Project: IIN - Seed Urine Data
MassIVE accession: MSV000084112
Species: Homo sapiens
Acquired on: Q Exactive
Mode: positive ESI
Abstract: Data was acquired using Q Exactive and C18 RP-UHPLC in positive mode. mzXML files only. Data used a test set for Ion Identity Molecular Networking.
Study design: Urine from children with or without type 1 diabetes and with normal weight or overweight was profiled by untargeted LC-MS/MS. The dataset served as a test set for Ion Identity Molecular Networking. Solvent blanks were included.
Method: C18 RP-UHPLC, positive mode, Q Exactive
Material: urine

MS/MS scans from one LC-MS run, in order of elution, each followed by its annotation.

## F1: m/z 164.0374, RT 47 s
"76.0217","44" C2H6NS+ (loss of C3H4O3)
"84.9598","20"
"86.9900","5" C3H3OS+ (loss of C2H7NO2)
"87.0440","6" C4H7O2+ (loss of CH3NOS)
"95.0490","4"
"105.0005","15" C3H5O2S+ (loss of C2H5NO)
"105.0332","6"
"116.9662","6"
"116.9971","5"
"118.0324","8" C4H8NOS+ (loss of CH2O2)
"119.0163","4" C4H7O2S+ (loss of CH3NO)
"119.0855","5"
"122.0270","100" C3H8NO2S+ (loss of C2H2O)
"123.0442","11"
"135.0078","9"
"139.9822","13"
"141.0249","23"
"147.0470","11"
Result: C5H10NO3S+; most likely C5H9NO3S as [M+H]+. No structure assigned.
Chance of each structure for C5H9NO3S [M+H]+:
  N-acetyl-l-cysteine, CC(=O)NC(CS)C(=O)O: 0.31
  S-Acetyl-Cysteine, CC(=O)SCC(N)C(=O)O: 0.07
  none of these: 0.62

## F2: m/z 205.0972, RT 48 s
"84.9597","2"
"85.0284","4"
"118.0650","10" C8H8N+ (loss of C3H5NO2)
"129.0545","9"
"132.0807","5" C9H10N+ (loss of C2H3NO2)
"144.0807","14" C10H10N+ (loss of CH3NO2)
"145.0495","2"
"146.0599","86" C9H8NO+ (loss of C2H5NO)
"147.0636","4"
"147.0915","5"
"159.0916","9" C10H11N2+ (loss of CH2O2)
"163.0024","3"
"170.0599","5" C11H8NO+ (loss of H2O + NH3)
"188.0705","100" C11H10NO2+ (loss of NH3)
"189.0740","6"
"205.0976","3" C11H13N2O2+ precursor
Result: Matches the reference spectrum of Tryptophan. Formula C11H12N2O2, ion [M+H]+, structure NC(Cc1c[nH]c2ccccc12)C(=O)O. Ambiguous: O=C(O)CNCc1c[nH]c2ccccc12 fits too. Class: Organoheterocyclic compounds > Indoles and derivatives.

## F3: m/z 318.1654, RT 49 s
"86.0964","44" C5H12N+
"100.0757","19" C5H10NO+
"110.0712","35" C5H8N3+
"121.0647","48" C8H9O+
"125.0597","10" C7H9O2+
"132.1018","39" C6H14NO2+
"141.0544","34" C7H9O3+
"142.0490","12" C6H8NO3+
"143.1176","11" C7H15N2O+
"152.0817","26" C7H10N3O+
"156.0768","16" C6H10N3O2+
"159.0764","100" C6H11N2O3+
"169.1335","27" C9H17N2O+
"180.0765","11"
"187.0712","35" C7H11N2O4+
"198.0872","81" C8H12N3O3+
"211.0862","14"
"301.1167","15"
Result: C13H24N3O6+; most likely C13H23N3O6 as [M+H]+. No structure assigned.

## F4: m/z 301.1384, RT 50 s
"81.0700","38" C6H9+
"83.0604","18" C4H7N2+
"84.0444","89" C4H6NO+
"85.0284","78" C4H5O2+
"95.0854","17" C7H11+
"101.0709","24" C4H9N2O+
"109.0647","45" C7H9O+
"123.0803","16" C8H11O+
"127.0752","43" C7H11O2+
"129.0657","54" C5H9N2O2+
"130.0498","95" C5H8NO3+
"137.0596","100" C8H9O2+
"147.0763","33" C5H11N2O3+
"154.0862","44" C8H12NO2+
"155.0702","24" C8H11O3+
"172.0967","90" C8H14NO3+
"238.1068","16" C12H16NO4+ (loss of CH5NO2)
"265.1178","19" C13H17N2O4+ (loss of 2 H2O)
Result: Ion formula C13H21N2O6+; adduct and structure open. Likely class: Carboxylic acids and derivatives.

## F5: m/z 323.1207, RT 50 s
"61.0400","4"
"70.0655","1" C4H8N+
"85.0284","1" C4H5O2+
"116.0705","1" C5H10NO2+
"123.0527","7" C4H8N2NaO+
"124.0369","1"
"147.0550","1"
"151.0477","6" C5H8N2NaO2+
"152.0318","11" C5H7NNaO3+
"169.0584","7" C5H10N2NaO3+
"176.0680","4" C8H11NNaO2+
"177.0521","1" C8H10NaO3+
"181.0966","1"
"195.0627","8" C8H12NaO4+
"278.0993","6" C12H17NNaO5+ (loss of CH3NO)
"306.0939","22" C13H17NNaO6+ (loss of NH3)
"307.0986","1"
"323.1210","100" C13H20N2NaO6+ precursor
Result: C13H20N2NaO6+; most likely C13H20N2O6 as [M+Na]+. No structure assigned. Likely class: Carboxylic acids and derivatives.

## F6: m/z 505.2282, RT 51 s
"84.0444","55" C4H6NO+
"101.0708","16" C4H9N2O+
"109.0648","20" C7H9O+
"127.0752","21" C7H11O2+
"129.0657","48" C5H9N2O2+
"130.0498","62" C5H8NO3+
"137.0596","76" C8H9O2+
"147.0763","24" C5H11N2O3+
"154.0862","36" C8H12NO2+
"155.0703","16" C8H11O3+
"172.0967","100" C8H14NO3+
"188.0704","36" C11H10NO2+
"238.1075","18" C12H16NO4+
"256.1177","15" C12H18NO5+
"265.1173","28" C13H17N2O4+
"283.1282","47" C13H19N2O5+
"284.1116","17" C11H16N4O5+•
"301.1387","57" C13H21N2O6+
Result: C24H33N4O8+; most likely C24H32N4O8 as [M+H]+. No structure assigned. Likely class: Carboxylic acids and derivatives.

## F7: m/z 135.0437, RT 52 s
"56.9652","5"
"57.0339","4"
"59.0495","8"
"69.0337","4"
"79.0544","100" C6H7+ (loss of C2O2)
"80.0498","8"
"91.0541","11" C7H7+ (loss of CO2)
"93.0698","9"
"95.0491","20"
"96.0443","32"
"106.0649","6"
"107.0491","75" C7H7O+ (loss of CO)
"107.0853","11"
"108.0442","13"
"108.0522","5"
"123.0204","6"
"124.0393","58"
"135.0440","36" C8H7O2+ precursor
Result: Ion formula C8H7O2+; adduct and structure open.

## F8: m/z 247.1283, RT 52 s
"70.0290","24" C3H4NO+
"74.0238","16" C2H4NO2+
"86.0965","100" C5H12N+
"88.0392","14" C3H6NO2+
"106.0498","12" C3H8NO3+
"107.0491","30" C7H7O+
"130.0498","15" C5H8NO3+
"132.1018","50" C6H14NO2+
"135.0440","17" C8H7O2+
"144.1019","18" C7H14NO2+
"146.0599","12" C9H8NO+
"153.0546","12" C8H9O3+ (loss of C2H10N2O2)
"155.1178","14" C8H15N2O+ (loss of C2H4O4)
"171.0650","21" C8H11O4+ (loss of C2H8N2O)
"188.0706","29"
"201.1232","74" C9H17N2O3+ (loss of CH2O2)
"231.0685","32"
"247.1291","18" C10H19N2O5+ precursor
Result: C10H19N2O5+; most likely C10H18N2O5 as [M+H]+. No structure assigned.

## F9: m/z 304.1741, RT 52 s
"60.0812","24" C3H10N+
"69.0702","7" C5H9+
"85.0285","100" C4H5O2+
"86.0318","9"
"86.0965","24" C5H12N+
"97.0647","9" C6H9O+
"115.0753","11" C6H11O2+
"125.0597","50" C7H9O2+
"129.0546","15" C6H9O3+
"132.1019","12" C6H14NO2+
"143.0703","38" C7H11O3+
"144.1019","7" C7H14NO2+
"145.0607","9"
"161.0809","16" C7H13O4+
"227.0914","23" C11H15O5+ (loss of C3H11NO)
"240.1345","7"
"245.1022","17" C11H17O6+ (loss of C3H9N)
"304.1746","94" C14H26NO6+ precursor
Result: CAR 7:1;O2, C14H25NO6, [M+H]+; acylcarnitine by its class-specific fragments. The places of the oxygens and of any double bond are not determined.

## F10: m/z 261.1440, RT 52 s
"69.0701","3"
"84.0445","33" C4H6NO+
"86.0965","100" C5H12N+
"87.0998","2"
"98.0600","3"
"130.0499","15" C5H8NO3+
"132.1019","55" C6H14NO2+
"170.1176","4" C9H16NO2+ (loss of C2H5NO3)
"198.1124","16" C10H16NO3+ (loss of CH5NO2)
"244.1177","11" C11H18NO5+ (loss of NH3)
Result: C11H20N2O5, seen as [M+H]+. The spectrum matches gamma-Glutamylleucine, CC(C)CC(NC(=O)CCC(N)C(=O)O)C(=O)O (MSI level 2). Stereochemistry is not determined.

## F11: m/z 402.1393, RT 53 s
"114.0662","16"
"123.0438","5" C7H7O2+
"132.0445","3"
"147.0439","2"
"149.0597","37" C9H9O2+
"156.9950","2"
"162.0546","5" C9H8NO2+
"163.0753","11" C10H11O2+
"188.0708","6" C11H10NO2+
"189.0740","4"
"191.0701","36" C11H11O3+
"208.0596","4"
"208.1336","3"
"209.0807","100" C11H13O4+
"210.0843","5"
"226.1440","4"
"227.1392","2"
"234.0643","2"
Result: C17H24NO10+; most likely C17H20O10 as [M+NH4]+. No structure assigned.
Chance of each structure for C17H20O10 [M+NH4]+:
  O=C1CCC(Cc2ccc(O)c(OC3OC(C(=O)O)C(O)C(O)C3O)c2)O1: 0.18
  O=C1CCC(Cc2ccc(OC3OC(C(=O)O)C(O)C(O)C3O)c(O)c2)O1: 0.10
  none of these: 0.72

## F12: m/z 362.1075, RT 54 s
"85.0284","7" C4H5O2+
"86.0966","4"
"93.0336","3"
"111.0440","16" C6H7O2+
"114.0659","5"
"116.0705","16"
"125.0597","29" C7H9O2+
"127.0390","3"
"131.0340","3"
"141.0183","3"
"151.0390","13" C8H7O3+
"151.0753","9" C9H11O2+
"169.0495","100" C8H9O4+
"170.0535","3"
"171.0767","6"
"185.0810","3"
"188.0705","17" C11H10NO2+
"205.0970","3"
Result: C14H20NO10+; most likely C14H16O10 as [M+NH4]+. No structure assigned.
Chance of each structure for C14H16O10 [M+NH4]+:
  Vanillic acid 4-O-glucuronide, COc1cc(C(=O)O)ccc1OC1OC(C(=O)O)C(O)C(O)C1O: 0.07
  Vanillic acid glucuronide, COc1cc(C(=O)OC2OC(C(=O)O)C(O)C(O)C2O)ccc1O: 0.06
  none of these: 0.87

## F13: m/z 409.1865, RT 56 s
"120.0807","3"
"133.1012","3"
"134.0451","2"
"136.0754","5" C8H10NO+
"144.0806","3"
"146.0600","19" C9H8NO+
"159.0325","2"
"159.0917","2"
"188.0705","100" C11H10NO2+
"189.0739","6"
"205.0971","29" C11H13N2O2+
"235.1080","2"
"245.0330","8"
Result: Ion formula C22H25N4O4+; adduct and structure open. Likely class: Indoles and derivatives.
Chance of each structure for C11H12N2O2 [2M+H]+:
  Tryptophan, NC(Cc1c[nH]c2ccccc12)C(=O)O: 0.30
  none of these: 0.70

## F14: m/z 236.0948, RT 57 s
"55.0547","20" C4H7+
"84.0445","31" C4H6NO+
"88.0393","26" C3H6NO2+
"103.0389","19" C4H7O3+
"105.0005","26" C3H5O2S+
"105.0371","23" C4H9OS+
"113.0419","21" C6H9S+
"115.0753","21" C6H11O2+
"120.0807","16" C8H10N+
"122.0270","24" C3H8NO2S+
"130.0499","100" C5H8NO3+
"131.0525","91" C6H11OS+
"159.0476","15" C7H11O2S+ (loss of C2H7NO2)
"164.0377","11" C5H10NO3S+ (loss of C4H8O)
"177.0580","74" C7H13O3S+ (loss of C2H5NO)
"190.0853","13"
"190.1224","30"
"194.0846","23" C7H16NO3S+ (loss of C2H2O)
Result: C9H18NO4S+; most likely C9H17NO4S as [M+H]+. No structure assigned. Likely class: Carboxylic acids and derivatives.
Chance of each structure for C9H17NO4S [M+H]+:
  2-acetamido-3-(4-hydroxybutan-2-ylsulfanyl)propanoic acid, CC(=O)NC(CSC(C)CCO)C(=O)O: 0.12
  CC(=O)NC(CSCC(C)CO)C(=O)O: 0.05
  none of these: 0.83

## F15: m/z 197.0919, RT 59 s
"105.0698","4" C8H9+ (loss of CH4N2O3)
"107.0854","3"
"109.0652","4"
"109.0760","25" C6H9N2+ (loss of C3H4O3)
"111.0439","4" C6H7O2+ (loss of C3H6N2O)
"121.0284","100" C7H5O2+ (loss of C2H8N2O)
"122.0317","16"
"123.0812","4" C8H11O+ (loss of CH2N2O2)
"123.0911","6" C7H11N2+ (loss of C2H2O3)
"133.0649","4"
"134.0961","4"
"137.0600","6" C8H9O2+ (loss of CH4N2O)
"150.0659","4"
"151.0752","11"
"151.0864","53" C8H11N2O+ (loss of CH2O2)
"179.0825","7" C9H11N2O2+ (loss of H2O)
"179.1057","4"
"197.0921","34" C9H13N2O3+ precursor
Result: Ion formula C9H13N2O3+; adduct and structure open.

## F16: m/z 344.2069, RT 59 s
"57.0340","6" C3H5O+
"60.0811","11" C3H10N+
"72.0810","8" C4H10N+
"85.0285","100" C4H5O2+
"105.0332","6" C7H5O+
"109.0645","13" C7H9O+
"114.0660","15"
"119.0853","6" C9H11+
"125.0596","6" C7H9O2+
"132.0443","63" C8H6NO+
"133.0477","16"
"147.0804","10" C10H11O+
"150.0548","11" C8H8NO2+
"165.0909","15" C10H13O2+
"167.0681","23"
"168.0700","9"
"169.0494","37" C8H9O4+
"344.2068","65" C17H30NO6+ precursor
Result: Fragments are those of a acylcarnitine. Mass fits CAR 10:2;O2, C17H29NO6, as [M+H]+. Only the carbons, unsaturation and extra oxygens of the chain are known.

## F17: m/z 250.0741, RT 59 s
"69.0338","19" C4H5O+
"76.0217","44" C2H6NS+
"84.0444","18" C4H6NO+
"102.0549","14" C4H8NO2+
"105.0334","49" C7H5O+
"118.0320","47" C4H8NOS+
"119.0161","53" C4H7O2S+
"137.0596","28" C8H9O2+
"144.0477","100" C6H10NOS+
"146.0270","21" C5H8NO2S+
"162.0583","41" C6H12NO2S+ (loss of C3H4O3)
"168.0477","36" C8H10NOS+ (loss of CH6O4)
"186.0583","37" C8H12NO2S+ (loss of CH2O2 + H2O)
"188.1069","57"
"190.0531","17" C7H12NO3S+ (loss of C2H4O2)
"191.0372","30" C7H11O4S+ (loss of C2H5NO)
"204.0689","64" C8H14NO3S+ (loss of CH2O2)
"233.0842","15"
Result: C9H16NO5S+; most likely C9H15NO5S as [M+H]+. No structure assigned. Likely class: Carboxylic acids and derivatives.
Chance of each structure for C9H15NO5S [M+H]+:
  CC(=O)NC(CSCC(C)C(=O)O)C(=O)O: 0.15
  3-[(2R)-2-acetamido-2-carboxyethyl]sulfanylbutanoic acid, CC(=O)NC(CSC(C)CC(=O)O)C(=O)O: 0.10
  none of these: 0.75

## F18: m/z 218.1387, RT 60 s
"68.0498","24" C4H6N+
"72.0810","76" C4H10N+
"100.0392","15" C4H6NO2+
"101.0233","30" C4H5O3+
"103.0388","10" C4H7O3+
"109.1010","13" C8H13+
"118.0861","15" C5H12NO2+
"131.0525","14"
"137.0597","36" C8H9O2+ (loss of C2H11NO2)
"137.0962","11" C9H13O+ (loss of CH7NO3)
"154.0863","45" C8H12NO2+ (loss of C2H8O2)
"154.1226","100" C9H16NO+ (loss of CH2O2 + H2O)
"172.0968","28" C8H14NO3+ (loss of C2H6O)
"172.1331","86" C9H18NO2+ (loss of CH2O2)
"183.0652","10"
"200.0909","14"
"200.1280","37" C10H18NO3+ (loss of H2O)
"218.1408","10" C10H20NO4+ precursor
Result: Ion formula C10H20NO4+; adduct and structure open. Likely class: Carboxylic acids and derivatives.

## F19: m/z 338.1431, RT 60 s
"81.0700","12" C6H9+
"85.0648","22" C5H9O+
"109.0648","16" C7H9O+
"114.0661","2"
"120.0807","24"
"127.0501","4"
"127.0753","100" C7H11O2+
"128.0786","4"
"141.0181","5" C6H5O4+
"145.0607","4"
"162.0550","9" C9H8NO2+
"166.0862","12" C9H12NO2+
"173.0558","3"
"235.1078","7"
"274.1181","3"
Result: Ion formula C13H24NO9+; adduct and structure open.

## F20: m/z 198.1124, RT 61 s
"70.0654","32" C4H8N+
"81.0335","21" C5H5O+
"93.0698","47" C7H9+
"95.0855","24" C7H11+
"107.0854","24" C8H11+ (loss of C2H5NO3)
"109.0648","29" C7H9O+ (loss of C3H7NO2)
"109.0760","44"
"122.0313","24"
"135.0806","37" C9H11O+ (loss of CH5NO2)
"137.0598","31" C8H9O2+ (loss of C2H7NO)
"151.0752","42" C9H11O2+ (loss of CH5NO)
"151.0866","80"
"152.1069","31" C9H14NO+ (loss of CH2O2)
"153.0907","33" C9H13O2+ (loss of CH3NO)
"153.1385","29"
"163.0751","27" C10H11O2+ (loss of H2O + NH3)
"180.1014","100" C10H14NO2+ (loss of H2O)
"198.1114","75" C10H16NO3+ precursor
Result: Ion formula C10H16NO3+; adduct and structure open.

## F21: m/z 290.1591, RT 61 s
"60.0812","20" C3H10N+
"85.0285","100" C4H5O2+
"98.0964","3"
"101.0233","34" C4H5O3+
"118.0318","3"
"122.0270","26"
"127.0389","42" C6H7O3+
"129.0546","44" C6H9O3+
"131.0490","11" C9H7O+
"132.0526","5"
"144.1020","7" C7H14NO2+
"147.0651","8" C6H11O4+
"149.0599","5" C9H9O2+
"151.0755","5" C9H11O2+
"164.0376","12"
"185.0445","11"
"231.0856","17" C10H15O6+ (loss of C3H9N)
"290.1593","77" C13H24NO6+ precursor
Result: acylcarnitine; CAR 6:1;O2; C13H23NO6; [M+H]+.

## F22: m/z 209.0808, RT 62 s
"81.0700","2"
"99.0440","3"
"103.0542","3"
"105.0335","15" C7H5O+
"119.0159","4"
"121.0648","4"
"123.0440","20" C7H7O2+ (loss of C4H6O2)
"131.0491","16" C9H7O+ (loss of C2H6O3)
"135.0804","3"
"147.0439","7" C9H7O2+ (loss of C2H6O2)
"149.0598","100" C9H9O2+ (loss of C2H4O2)
"149.1073","3"
"150.0637","5"
"162.0549","4"
"163.0753","17" C10H11O2+ (loss of CH2O2)
"191.0681","11"
"191.0820","3"
"209.0796","3" C11H13O4+ precursor
Result: Ion formula C11H13O4+; adduct and structure open.

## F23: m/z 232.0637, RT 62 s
"69.0338","10" C4H5O+
"72.0811","30" C4H10N+
"84.0445","11" C4H6NO+
"85.0285","34" C4H5O2+
"99.0263","14" C5H7S+
"102.0549","10" C4H8NO2+
"116.0529","8" C5H10NS+
"119.0162","14" C4H7O2S+
"127.0212","13" C6H7OS+
"134.0600","12" C8H8NO+ (loss of CH6O3S)
"137.0595","9" C8H9O2+ (loss of CH5NO2S)
"144.0478","100" C6H10NOS+ (loss of C3H4O3)
"151.0754","22" C9H11O2+ (loss of H3NO2S)
"162.0583","40" C6H12NO2S+ (loss of C3H2O2)
"168.0477","28" C8H10NOS+ (loss of CH2O2 + H2O)
"179.0702","8"
"186.0584","13" C8H12NO2S+ (loss of CH2O2)
"204.0691","13" C8H14NO3S+ (loss of CO)
Result: Ion formula C9H14NO4S+; adduct and structure open. Likely class: Carboxylic acids and derivatives.
Chance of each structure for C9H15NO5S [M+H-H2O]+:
  CC(=O)NC(CSCC(C)C(=O)O)C(=O)O: 0.07
  CC(=O)NC(CSCCCC(=O)O)C(=O)O (in silico): 0.03
  none of these: 0.90

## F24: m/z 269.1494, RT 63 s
"61.0400","28"
"81.0701","24" C6H9+
"84.0444","43" C4H6NO+
"84.0806","25" C5H10N+
"85.0285","28" C4H5O2+
"89.0594","23" C4H9O2+
"95.0855","40" C7H11+
"103.0389","45" C4H7O3+
"123.0805","49" C8H11O+
"126.0551","22" C6H8NO2+
"129.0652","22" C5H9N2O2+
"130.0499","100" C5H8NO3+
"133.0859","25" C6H13O3+
"140.1072","26" C8H14NO+
"147.0761","23" C5H11N2O3+
"164.1069","84" C10H14NO+
"183.1127","28" C9H15N2O2+ (loss of C4H6O2)
"269.1494","49" C13H21N2O4+ precursor
Result: C13H21N2O4+; most likely C13H20N2O4 as [M+H]+. No structure assigned. Likely class: Carboxylic acids and derivatives.

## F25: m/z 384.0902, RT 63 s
"61.0401","8"
"73.0286","4"
"85.0285","9" C4H5O2+
"100.0756","3"
"131.0337","4"
"131.0490","4"
"141.0180","9" C6H5O4+
"149.0594","10" C9H9O2+
"162.0549","100" C9H8NO2+
"163.0599","4"
"190.0496","28" C10H8NO3+
"190.1593","5"
"191.0702","7" C11H11O3+
"208.0603","32" C10H10NO4+
"208.1701","5"
"209.0807","12" C11H13O4+
"229.0163","5"
"289.0362","7"
Result: C16H18NO10+; most likely C16H17NO10 as [M+H]+. No structure assigned. Likely class: Organooxygen compounds.

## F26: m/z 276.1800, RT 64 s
"60.0812","15" C3H10N+
"61.0400","7"
"69.0701","9" C5H9+
"73.0651","5" C4H9O+
"85.0285","100" C4H5O2+
"97.0648","5" C6H9O+
"103.0390","8" C4H7O3+
"115.0750","10" C6H11O2+
"120.0808","9" C8H10N+
"121.0284","7" C7H5O2+
"128.0706","32" C6H10NO2+
"145.0497","12" C6H9O4+
"151.0751","5" C9H11O2+
"185.1069","7"
"217.1077","13" C10H17O5+ (loss of C3H9N)
"231.1130","23"
"259.1068","6"
"276.1802","77" C13H26NO5+ precursor
Result: Lipid: CAR 6:0;O (C13H25NO5, [M+H]+). Only the carbons, unsaturation and extra oxygens of the chain are known.

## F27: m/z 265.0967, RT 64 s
"84.0809","3"
"120.0444","29" C7H6NO+
"132.0444","100" C8H6NO+
"133.0532","8"
"134.0601","18" C8H8NO+
"162.0550","34" C9H8NO2+
"163.0580","2"
"169.1219","3"
"172.0394","6" C10H6NO2+ (loss of C6H7N)
"187.1329","2"
"190.0500","8"
"247.0863","75" C16H11N2O+ (loss of H2O)
"248.0901","7"
"265.0960","21" C16H13N2O2+ precursor
Result: C16H13N2O2+; most likely C16H12N2O2 as [M+H]+. No structure assigned.
Chance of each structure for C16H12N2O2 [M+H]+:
  2-(3-oxo-1,2-dihydroindol-2-yl)-1,2-dihydroindol-3-one, O=C1c2ccccc2NC1C1Nc2ccccc2C1=O: 0.11
  1-(3-oxo-1,2-dihydroindol-2-yl)-2H-indol-3-one, O=C1CN(C2Nc3ccccc3C2=O)c2ccccc21: 0.03
  none of these: 0.86

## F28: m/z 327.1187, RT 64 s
"57.0340","4"
"73.0287","5" C3H5O2+
"85.0285","17" C4H5O2+
"115.0390","3"
"120.0444","100" C7H6NO+
"121.0478","4"
"132.0443","16" C8H6NO+
"133.0483","3"
"134.0598","5" C8H8NO+
"152.0706","6" C8H10NO2+
"162.0551","3"
"165.0547","7" C9H9O3+
"193.9901","6"
"195.0763","32" C9H11N2O3+
"198.0549","5" C12H8NO2+
"205.9906","5"
"216.0665","5" C12H10NO3+
"224.0015","4"
Result: C14H19N2O7+; most likely C14H18N2O7 as [M+H]+. No structure assigned.

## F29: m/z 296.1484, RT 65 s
"60.0812","11" C3H10N+
"85.0285","100" C4H5O2+
"86.0317","2"
"107.0490","10" C7H7O+
"144.1018","4"
"237.0756","9" C12H13O5+ (loss of C3H9N)
"296.1484","40" C15H22NO5+ precursor
Result: Ion formula C15H22NO5+; adduct and structure open. Likely class: Fatty Acyls.
Chance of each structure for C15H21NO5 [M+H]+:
  4-hydroxyphenylacetoylcarnitine, C[N+](C)(C)CC(CC(=O)[O-])OC(=O)Cc1ccc(O)cc1: 0.28
  C[N+](C)(C)CC(CC(=O)[O-])OC(=O)Cc1cccc(O)c1 (in silico): 0.03
  none of these: 0.69
